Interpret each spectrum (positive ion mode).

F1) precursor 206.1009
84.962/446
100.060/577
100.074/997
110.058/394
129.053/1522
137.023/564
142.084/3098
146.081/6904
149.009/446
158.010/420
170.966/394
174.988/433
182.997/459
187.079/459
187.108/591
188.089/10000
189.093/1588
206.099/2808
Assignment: C8H16NO5+; most likely C8H15NO5 as [M+H]+. No structure assigned. RT = 0.4 min.
Fragment ions: 100.074 C5H10NO+; 129.053 C6H9O3+ (C2H7NO2 lost); 142.084 C7H12NO2+ (CH2O2 + H2O lost); 146.081 C6H12NO3+ (C2H4O2 lost); 188.089 C8H14NO4+ (H2O lost); 206.099 C8H16NO5+ (precursor)

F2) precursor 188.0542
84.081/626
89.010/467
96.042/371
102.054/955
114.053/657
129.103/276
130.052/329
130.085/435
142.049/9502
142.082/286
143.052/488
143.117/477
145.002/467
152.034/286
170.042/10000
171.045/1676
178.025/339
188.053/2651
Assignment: The ion is C7H10NO5+. Likely class: Carboxylic acids and derivatives. RT = 0.4 min.
Fragment ions: 102.054 C4H8NO2+ (C3H2O3 lost); 114.053 C5H8NO2+ (C2H2O3 lost); 142.049 C6H8NO3+ (CH2O2 lost); 170.042 C7H8NO4+ (H2O lost); 188.053 C7H10NO5+ (precursor)

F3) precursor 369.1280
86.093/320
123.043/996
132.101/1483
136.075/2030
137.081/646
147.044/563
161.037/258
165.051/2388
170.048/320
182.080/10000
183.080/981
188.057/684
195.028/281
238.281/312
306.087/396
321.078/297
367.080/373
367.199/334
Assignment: C16H21N2O8+; most likely C16H20N2O8 as [M+H]+. No structure assigned. RT = 0.4 min.
Fragment ions: 123.043 C7H7O2+; 132.101 C6H14NO2+; 136.075 C8H10NO+; 147.044 C9H7O2+; 182.080 C9H12NO3+; 183.080 C13H11O+

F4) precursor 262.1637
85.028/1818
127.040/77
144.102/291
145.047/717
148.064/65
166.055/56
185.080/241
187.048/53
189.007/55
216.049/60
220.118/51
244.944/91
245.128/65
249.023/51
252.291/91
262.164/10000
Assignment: Fragments are those of a acylcarnitine. Mass fits CAR 5:0;O, C12H23NO5, as [M+H]+. RT = 0.6 min.
Fragment ions: 85.028 C4H5O2+; 144.102 C7H14NO2+; 185.080 C9H13O4+ (C3H11NO lost); 262.164 C12H24NO5+ (precursor)

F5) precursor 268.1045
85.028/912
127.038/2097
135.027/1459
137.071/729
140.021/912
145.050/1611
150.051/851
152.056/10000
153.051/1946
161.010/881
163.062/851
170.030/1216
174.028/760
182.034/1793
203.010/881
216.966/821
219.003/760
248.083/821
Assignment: The ion is C10H14N5O4+. RT = 0.6 min.
Fragment ions: 85.028 C4H5O2+; 127.038 C6H7O3+; 137.071 C7H9N2O+; 152.056 C5H6N5O+

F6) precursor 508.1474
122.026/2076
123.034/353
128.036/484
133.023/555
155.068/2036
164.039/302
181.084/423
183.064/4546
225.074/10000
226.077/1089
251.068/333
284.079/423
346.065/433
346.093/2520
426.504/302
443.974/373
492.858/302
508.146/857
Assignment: C20H30NO12S+; most likely C20H29NO12S as [M+H]+. No structure assigned. RT = 0.9 min.
Fragment ions: 122.026 C3H8NO2S+; 155.068 C8H11O3+; 181.084 C10H13O3+; 183.064 C9H11O4+; 225.074 C11H13O5+; 284.079 C9H18NO7S+; 346.093 C14H20NO7S+; 508.146 C20H30NO12S+ (precursor)
Structure candidates for C20H29NO12S [M+H]+, most likely first: COc1cc(C(CC(=O)O)SCC(N)C(=O)OC2OC(CO)C(O)C(O)C2O)cc(OC)c1O (in silico) 0.11; COc1cc(C(CC(=O)OC2OC(CO)C(O)C(O)C2O)SCC(N)C(=O)O)cc(OC)c1O (in silico) 0.03; none of these 0.86

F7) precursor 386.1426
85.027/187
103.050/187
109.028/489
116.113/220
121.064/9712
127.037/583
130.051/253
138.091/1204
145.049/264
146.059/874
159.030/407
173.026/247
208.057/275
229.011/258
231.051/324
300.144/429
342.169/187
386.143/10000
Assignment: C17H24NO9+; most likely C17H23NO9 as [M+H]+. No structure assigned. RT = 1.1 min.
Fragment ions: 109.028 C6H5O2+; 121.064 C8H9O+; 127.037 C6H7O3+; 138.091 C8H12NO+; 146.059 C9H8NO+; 300.144 C14H22NO6+ (C3H2O3 lost); 386.143 C17H24NO9+ (precursor)
Structure candidates for C17H23NO9 [M+H]+, most likely first: NCCc1ccc(OC2OC(COC(=O)CC(=O)O)C(O)C(O)C2O)cc1 (in silico) 0.20; none of these 0.80

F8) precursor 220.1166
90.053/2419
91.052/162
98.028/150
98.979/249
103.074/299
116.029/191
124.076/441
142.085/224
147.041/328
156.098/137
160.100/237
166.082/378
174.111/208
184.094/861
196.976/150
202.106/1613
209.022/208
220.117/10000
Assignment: C9H17NO5, [M+H]+: pantothenic acid or an isomer (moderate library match). CC(C)(CO)C(O)C(=O)NCCC(=O)O. Compound class: Organooxygen compounds. RT = 1.1 min.
Fragment ions: 90.053 C3H8NO2+; 103.074 C5H11O2+; 142.085 C7H12NO2+ (C2H6O3 lost); 174.111 C8H16NO3+ (CH2O2 lost); 184.094 C9H14NO3+ (2 H2O lost); 202.106 C9H16NO4+ (H2O lost); 220.117 C9H18NO5+ (precursor)

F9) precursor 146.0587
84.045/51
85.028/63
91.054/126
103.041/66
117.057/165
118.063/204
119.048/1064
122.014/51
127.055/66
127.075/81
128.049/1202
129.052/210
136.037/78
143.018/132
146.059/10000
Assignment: The ion is C9H8NO+. RT = 1.1 min.
Fragment ions: 91.054 C7H7+ (C2HNO lost); 118.063 C8H8N+ (CO lost); 119.048 C8H7O+ (HCN lost); 128.049 C9H6N+ (H2O lost); 146.059 C9H8NO+ (precursor)

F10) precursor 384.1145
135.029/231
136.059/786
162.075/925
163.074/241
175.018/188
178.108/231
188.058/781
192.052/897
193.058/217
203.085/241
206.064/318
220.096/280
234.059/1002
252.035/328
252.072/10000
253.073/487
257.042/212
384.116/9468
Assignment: Formula C14H17N5O8, ion [M+H]+. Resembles S-N6-succinyladenosine (O=C(O)CC(Nc1ncnc2c1ncn2C1OC(CO)C(O)C1O)C(=O)O) but not peak for peak; possibly an isomer. (Nucleosides, nucleotides, and analogues > Purine nucleosides). RT = 1.2 min.
Fragment ions: 252.072 C9H10N5O4+; 384.116 C14H18N5O8+ (precursor)

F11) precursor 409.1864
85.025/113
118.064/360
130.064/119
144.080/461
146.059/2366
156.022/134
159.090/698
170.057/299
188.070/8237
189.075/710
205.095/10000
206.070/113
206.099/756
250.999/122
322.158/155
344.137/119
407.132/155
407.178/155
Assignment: The ion is C22H25N4O4+. Likely class: Indoles and derivatives. RT = 1.3 min.
Fragment ions: 144.080 C10H10N+; 146.059 C9H8NO+; 159.090 C10H11N2+; 188.070 C11H10NO2+; 205.095 C11H13N2O2+

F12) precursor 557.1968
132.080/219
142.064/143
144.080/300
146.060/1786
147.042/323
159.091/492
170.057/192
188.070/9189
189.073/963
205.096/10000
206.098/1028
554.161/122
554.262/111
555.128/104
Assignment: Unknown. RT = 1.3 min

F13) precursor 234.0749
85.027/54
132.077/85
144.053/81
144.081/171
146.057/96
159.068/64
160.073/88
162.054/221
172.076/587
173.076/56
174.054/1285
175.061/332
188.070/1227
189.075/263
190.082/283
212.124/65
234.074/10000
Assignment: C12H12NO4+; most likely C12H11NO4 as [M+H]+. No structure assigned. RT = 1.4 min.
Fragment ions: 85.027 C4H5O2+; 144.081 C10H10N+ (C2H2O4 lost); 162.054 C9H8NO2+ (C3H4O2 lost); 172.076 C11H10NO+ (CH2O3 lost); 174.054 C10H8NO2+ (C2H4O2 lost); 188.070 C11H10NO2+ (CH2O2 lost); 234.074 C12H12NO4+ (precursor)

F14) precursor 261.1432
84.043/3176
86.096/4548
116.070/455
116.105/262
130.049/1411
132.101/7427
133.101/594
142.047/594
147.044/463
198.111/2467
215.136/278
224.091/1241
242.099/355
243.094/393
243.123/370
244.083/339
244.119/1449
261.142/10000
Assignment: C11H20N2O5, [M+H]+: gamma-Glutamylleucine or an isomer (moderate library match). CC(C)CC(NC(=O)CCC(N)C(=O)O)C(=O)O. Class: Organic acids and derivatives / Carboxylic acids and derivatives. RT = 1.4 min.
Fragment ions: 84.043 C4H6NO+; 86.096 C5H12N+; 130.049 C5H8NO3+; 132.101 C6H14NO2+; 198.111 C10H16NO3+ (CH5NO2 lost); 261.142 C11H21N2O5+ (precursor)

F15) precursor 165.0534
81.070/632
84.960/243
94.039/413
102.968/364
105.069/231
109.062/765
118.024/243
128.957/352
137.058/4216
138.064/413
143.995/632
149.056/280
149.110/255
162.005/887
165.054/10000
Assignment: The ion is C9H9O3+. RT = 1.5 min.
Fragment ions: 81.070 C6H9+ (C3O3 lost); 137.058 C8H9O2+ (CO lost); 165.054 C9H9O3+ (precursor)

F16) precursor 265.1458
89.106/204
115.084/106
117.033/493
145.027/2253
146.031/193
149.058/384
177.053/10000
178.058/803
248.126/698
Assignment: C15H21O4+; most likely C15H20O4 as [M+H]+. No structure assigned. Likely class: Cinnamic acids and derivatives. RT = 1.5 min.
Fragment ions: 117.033 C8H5O+; 145.027 C9H5O2+; 177.053 C10H9O3+ (C5H12O lost)
Structure candidates for C15H20O4 [M+H]+, most likely first: CCC(C)COC(=O)C=Cc1ccc(O)c(OC)c1 0.09; COc1cc(C=CC(=O)OCCC(C)C)ccc1O 0.06; pentyl 3-(4-hydroxy-3-methoxyphenyl)prop-2-enoate, CCCCCOC(=O)C=Cc1ccc(O)c(OC)c1 0.03; none of these 0.82

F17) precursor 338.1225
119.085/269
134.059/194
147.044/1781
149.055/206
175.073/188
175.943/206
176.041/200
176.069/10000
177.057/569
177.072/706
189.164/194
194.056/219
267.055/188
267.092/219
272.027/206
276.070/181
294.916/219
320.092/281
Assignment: C16H20NO7+; most likely C16H19NO7 as [M+H]+. No structure assigned. RT = 1.8 min.
Fragment ions: 147.044 C9H7O2+; 176.069 C10H10NO2+
Structure candidates for C16H19NO7 [M+H]+, most likely first: Cn1c(=O)cc(OC2OC(CO)C(O)C(O)C2O)c2ccccc21 (in silico) 0.14; none of these 0.86

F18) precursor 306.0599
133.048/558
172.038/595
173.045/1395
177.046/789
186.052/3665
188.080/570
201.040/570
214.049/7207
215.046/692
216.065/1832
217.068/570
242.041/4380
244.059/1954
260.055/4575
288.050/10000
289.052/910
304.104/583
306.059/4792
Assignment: C14H12NO7+; most likely C14H11NO7 as [M+H]+. No structure assigned. RT = 2.0 min.
Fragment ions: 172.038 C10H6NO2+; 186.052 C11H8NO2+; 214.049 C12H8NO3+ (C2H4O4 lost); 216.065 C12H10NO3+ (C2H2O4 lost); 244.059 C13H10NO4+ (CH2O3 lost); 260.055 C13H10NO5+ (CH2O2 lost); 288.050 C14H10NO6+ (H2O lost); 306.059 C14H12NO7+ (precursor)
Structure candidates for C14H11NO7 [M+H]+, most likely first: 2-[(8-methoxy-2-oxochromen-3-yl)amino]but-2-enedioic acid, COc1cccc2cc(NC(=CC(=O)O)C(=O)O)c(=O)oc12 0.08; 2-[(6-methoxy-2-oxochromen-3-yl)amino]but-2-enedioic acid, COc1ccc2oc(=O)c(NC(=CC(=O)O)C(=O)O)cc2c1 0.03; none of these 0.89

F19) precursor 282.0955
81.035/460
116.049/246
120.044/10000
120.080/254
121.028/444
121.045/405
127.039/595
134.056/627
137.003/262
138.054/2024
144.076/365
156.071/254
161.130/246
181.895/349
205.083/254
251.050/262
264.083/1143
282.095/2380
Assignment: The ion is C13H16NO6+. RT = 2.1 min.
Fragment ions: 120.044 C7H6NO+; 121.028 C7H5O2+; 127.039 C6H7O3+; 138.054 C7H8NO2+; 264.083 C13H14NO5+ (H2O lost); 282.095 C13H16NO6+ (precursor)

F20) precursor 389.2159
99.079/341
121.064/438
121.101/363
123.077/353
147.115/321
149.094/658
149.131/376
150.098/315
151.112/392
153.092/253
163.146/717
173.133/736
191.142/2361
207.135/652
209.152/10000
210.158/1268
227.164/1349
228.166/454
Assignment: C19H33O8+; most likely C19H32O8 as [M+H]+. No structure assigned. RT = 2.2 min.
Fragment ions: 121.064 C8H9O+; 149.094 C10H13O+; 163.146 C12H19+; 191.142 C13H19O+; 207.135 C13H19O2+; 209.152 C13H21O2+; 227.164 C13H23O3+

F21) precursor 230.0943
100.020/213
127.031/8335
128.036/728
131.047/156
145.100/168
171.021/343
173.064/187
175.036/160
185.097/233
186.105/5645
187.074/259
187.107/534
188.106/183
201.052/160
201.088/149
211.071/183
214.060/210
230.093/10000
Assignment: The ion is C9H16N3O2S+. Likely class: Carboxylic acids and derivatives. RT = 2.2 min.
Fragment ions: 127.031 C5H7N2S+; 171.021 C6H7N2O2S+ (C3H9N lost); 186.105 C8H16N3S+ (CO2 lost); 230.093 C9H16N3O2S+ (precursor)

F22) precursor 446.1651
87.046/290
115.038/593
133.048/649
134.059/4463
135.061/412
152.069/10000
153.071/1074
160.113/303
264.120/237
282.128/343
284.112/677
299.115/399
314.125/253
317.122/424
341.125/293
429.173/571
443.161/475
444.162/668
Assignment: C19H28NO11+; most likely C19H27NO11 as [M+H]+. No structure assigned. RT = 2.3 min.
Fragment ions: 115.038 C5H7O3+; 133.048 C5H9O4+; 134.059 C8H8NO+; 152.069 C8H10NO2+; 284.112 C13H18NO6+; 317.122 C14H21O8+
Structure candidates for C19H27NO11 [M+H]+, most likely first: Lucuminamide, NC(=O)C(OC1OC(COC2OCC(O)C(O)C2O)C(O)C(O)C1O)c1ccccc1 0.07; CNc1ccccc1C(=O)OC1OC(COC2OCC(O)C(O)C2O)C(O)C(O)C1O (in silico) 0.05; CNc1ccccc1C(=O)OC1OC(COC2OCC(O)(CO)C2O)C(O)C(O)C1O (in silico) 0.03; none of these 0.85

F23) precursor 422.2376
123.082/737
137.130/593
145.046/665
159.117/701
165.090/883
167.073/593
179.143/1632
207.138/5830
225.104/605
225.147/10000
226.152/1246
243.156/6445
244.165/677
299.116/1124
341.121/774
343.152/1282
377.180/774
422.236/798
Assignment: C19H36NO9+; most likely C19H32O9 as [M+NH4]+. No structure assigned. RT = 2.3 min.
Fragment ions: 137.130 C10H17+; 159.117 C12H15+; 165.090 C10H13O2+; 179.143 C12H19O+; 207.138 C13H19O2+; 225.147 C13H21O3+; 243.156 C13H23O4+; 377.180 C17H29O9+ (C2H7N lost); 422.236 C19H36NO9+ (precursor)

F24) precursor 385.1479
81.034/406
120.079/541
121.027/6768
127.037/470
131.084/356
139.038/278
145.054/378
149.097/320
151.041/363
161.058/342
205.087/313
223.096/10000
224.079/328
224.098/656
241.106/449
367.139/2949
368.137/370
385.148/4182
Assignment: The ion is C18H25O9+. RT = 2.6 min.
Fragment ions: 81.034 C5H5O+; 121.027 C7H5O2+; 127.037 C6H7O3+; 223.096 C12H15O4+; 241.106 C12H17O5+; 367.139 C18H23O8+ (H2O lost); 385.148 C18H25O9+ (precursor)

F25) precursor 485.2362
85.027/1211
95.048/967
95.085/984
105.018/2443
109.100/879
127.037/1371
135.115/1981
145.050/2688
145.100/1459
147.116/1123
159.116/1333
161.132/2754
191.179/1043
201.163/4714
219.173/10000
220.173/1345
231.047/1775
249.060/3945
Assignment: The ion is C24H37O10+. Likely class: Prenol lipids. RT = 2.8 min.
Fragment ions: 85.027 C4H5O2+; 95.048 C6H7O+; 95.085 C7H11+; 105.018 C3H5O4+; 109.100 C8H13+; 127.037 C6H7O3+; 135.115 C10H15+; 145.050 C6H9O4+; 145.100 C11H13+; 147.116 C11H15+; 159.116 C12H15+; 161.132 C12H17+; 191.179 C14H23+; 201.163 C15H21+; 219.173 C15H23O+; 231.047 C9H11O7+; 249.060 C9H13O8+

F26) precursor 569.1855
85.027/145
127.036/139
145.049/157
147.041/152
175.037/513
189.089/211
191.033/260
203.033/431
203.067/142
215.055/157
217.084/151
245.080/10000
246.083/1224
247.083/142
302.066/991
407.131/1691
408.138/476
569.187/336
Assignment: C26H33O14+; most likely C26H32O14 as [M+H]+. No structure assigned. RT = 2.8 min.
Fragment ions: 175.037 C10H7O3+; 203.033 C11H7O4+; 245.080 C14H13O4+; 407.131 C20H23O9+; 569.187 C26H33O14+ (precursor)

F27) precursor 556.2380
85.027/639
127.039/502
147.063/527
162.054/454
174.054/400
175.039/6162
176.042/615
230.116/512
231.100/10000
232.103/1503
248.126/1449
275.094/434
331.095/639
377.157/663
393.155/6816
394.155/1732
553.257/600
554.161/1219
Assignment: The ion is C26H38NO12+. Likely class: Coumarins and derivatives. RT = 2.9 min.
Fragment ions: 85.027 C4H5O2+; 127.039 C6H7O3+; 147.063 C6H11O4+; 162.054 C9H8NO2+; 174.054 C10H8NO2+; 175.039 C10H7O3+; 230.116 C14H16NO2+; 231.100 C14H15O3+; 248.126 C14H18NO3+; 275.094 C8H19O10+; 377.157 C20H25O7+

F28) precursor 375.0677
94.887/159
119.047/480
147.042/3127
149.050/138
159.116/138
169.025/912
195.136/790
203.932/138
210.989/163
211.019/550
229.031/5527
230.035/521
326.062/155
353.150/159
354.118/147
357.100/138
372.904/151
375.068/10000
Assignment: C16H16NaO9+; most likely C16H16O9 as [M+Na]+. No structure assigned. RT = 2.9 min.
Fragment ions: 169.025 C9H6NaO2+; 211.019 C7H8NaO6+; 375.068 C16H16NaO9+ (precursor)
Structure candidates for C16H16O9 [M+Na]+, most likely first: COC(=O)C(CC(=O)O)C(OC(=O)C=Cc1ccc(O)cc1)C(=O)O (in silico) 0.10; COC(=O)CC(C(=O)O)C(OC(=O)C=Cc1ccc(O)cc1)C(=O)O 0.09; none of these 0.81

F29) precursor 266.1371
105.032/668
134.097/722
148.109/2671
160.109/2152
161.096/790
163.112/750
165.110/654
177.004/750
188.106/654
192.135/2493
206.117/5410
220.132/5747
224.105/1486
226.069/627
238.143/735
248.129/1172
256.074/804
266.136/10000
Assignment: The ion is C14H20NO4+. Likely class: Carboxylic acids and derivatives. RT = 3.0 min.
Fragment ions: 105.032 C7H5O+; 161.096 C11H13O+; 163.112 C11H15O+; 188.106 C12H14NO+ (C2H6O3 lost); 206.117 C12H16NO2+ (C2H4O2 lost); 220.132 C13H18NO2+ (CH2O2 lost); 238.143 C13H20NO3+ (CO lost); 266.136 C14H20NO4+ (precursor)

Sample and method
Organism or sample type: Citrus sinensis
Instrument: maXis 4G
Preparation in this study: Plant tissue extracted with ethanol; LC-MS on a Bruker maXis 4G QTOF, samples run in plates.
Hlb disease rating: 3
Strain: Valencia
Material: Leaf
Genotype: rootstock: Swingle
Dataset: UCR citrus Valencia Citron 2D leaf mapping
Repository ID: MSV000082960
